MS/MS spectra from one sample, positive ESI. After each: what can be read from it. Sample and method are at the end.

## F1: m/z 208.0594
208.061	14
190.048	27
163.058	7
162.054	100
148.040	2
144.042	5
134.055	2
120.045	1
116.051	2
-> Likely formula C10H9NO4 ([M+H]+, ion C10H10NO4+). RT = 2.0 min.
Fragment ions: 208.061 C10H10NO4+ precursor | 190.048 C10H8NO3+ (H2O lost) | 162.054 C9H8NO2+ (CH2O2 lost)
Chance of each structure for C10H9NO4 [M+H]+: 2-(6-hydroxy-2-oxo-1,3-dihydroindol-3-yl)acetic acid, O=C(O)CC1C(=O)Nc2cc(O)ccc21 0.08 | 2-(7-hydroxy-2-oxo-1,3-dihydroindol-3-yl)acetic acid, O=C(O)CC1C(=O)Nc2c(O)cccc21 0.07 | 2-(5-hydroxy-2-oxo-1,3-dihydroindol-3-yl)acetic acid, O=C(O)CC1C(=O)Nc2ccc(O)cc21 (in silico) 0.05 | something else 0.80

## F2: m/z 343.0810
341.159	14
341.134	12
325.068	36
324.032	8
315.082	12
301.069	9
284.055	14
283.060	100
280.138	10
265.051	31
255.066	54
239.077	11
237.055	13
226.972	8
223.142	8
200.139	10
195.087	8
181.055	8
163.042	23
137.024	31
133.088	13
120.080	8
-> Ion formula C18H15O7+; adduct and structure open. RT = 2.3 min.
Fragment ions: 301.069 C16H13O6+ (C2H2O lost) | 283.060 C16H11O5+ (C2H4O2 lost) | 265.051 C16H9O4+ (C2H6O3 lost) | 255.066 C15H11O4+ (C3H4O3 lost) | 237.055 C15H9O3+

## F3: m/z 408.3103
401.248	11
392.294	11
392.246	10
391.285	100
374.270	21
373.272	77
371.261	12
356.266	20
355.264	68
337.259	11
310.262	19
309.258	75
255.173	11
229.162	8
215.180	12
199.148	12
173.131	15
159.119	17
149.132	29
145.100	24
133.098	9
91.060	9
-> Ion formula C24H42NO4+; adduct and structure open. Class: Steroids and steroid derivatives. RT = 5.1 min.
Fragment ions: 392.294 C24H40O4+• | 391.285 C24H39O4+ (NH3 lost) | 374.270 C23H36NO3+ (CH6O lost) | 373.272 C24H37O3+ (H2O + NH3 lost) | 355.264 C24H35O2+ (2 H2O + NH3 lost) | 337.259 C20H35NO3+• | 309.258 C23H33+ (CH9NO4 lost) | 215.180 C16H23+ | 199.148 C15H19+ | 173.131 C13H17+ | 149.132 C11H17+ | 145.100 C11H13+

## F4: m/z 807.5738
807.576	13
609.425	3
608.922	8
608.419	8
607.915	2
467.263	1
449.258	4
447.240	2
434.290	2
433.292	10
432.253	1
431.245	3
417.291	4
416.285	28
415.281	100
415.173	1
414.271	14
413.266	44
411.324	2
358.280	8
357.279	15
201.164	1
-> Ion formula C48H80NaO8+; adduct and structure open. Class: Steroids and steroid derivatives. RT = 5.4 min.
Fragment ions: 807.576 C48H80NaO8+ precursor | 357.279 C24H37O2+

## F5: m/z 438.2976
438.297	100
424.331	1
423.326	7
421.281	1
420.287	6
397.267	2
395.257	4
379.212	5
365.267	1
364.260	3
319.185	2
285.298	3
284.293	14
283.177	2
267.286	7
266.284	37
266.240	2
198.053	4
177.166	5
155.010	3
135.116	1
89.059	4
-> Likely formula C21H44NO6P ([M+H]+, ion C21H45NO6P+). Class: Glycerophospholipids. RT = 5.9 min.
Fragment ions: 438.297 C21H45NO6P+ precursor | 420.287 C21H43NO5P+ (H2O lost) | 395.257 C19H40O6P+ (C2H5N lost) | 364.260 C18H39NO4P+ (C3H6O2 lost) | 284.293 C18H38NO+ | 266.284 C18H36N+ | 198.053 C5H13NO5P+ | 155.010 C3H8O5P+

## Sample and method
Organism or sample type: Homo sapiens
MS platform: maXis impact HD
Preparation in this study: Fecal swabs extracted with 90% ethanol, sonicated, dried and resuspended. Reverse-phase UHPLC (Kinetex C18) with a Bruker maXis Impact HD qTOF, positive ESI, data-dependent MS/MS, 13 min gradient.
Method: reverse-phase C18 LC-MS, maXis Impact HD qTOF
Material: stool (fecal swab)
Extract: 90% ethanol-water
Project: American Gut Phase 1 - Metabolomics
Keywords: human, stool, fecal, metabolome
Repository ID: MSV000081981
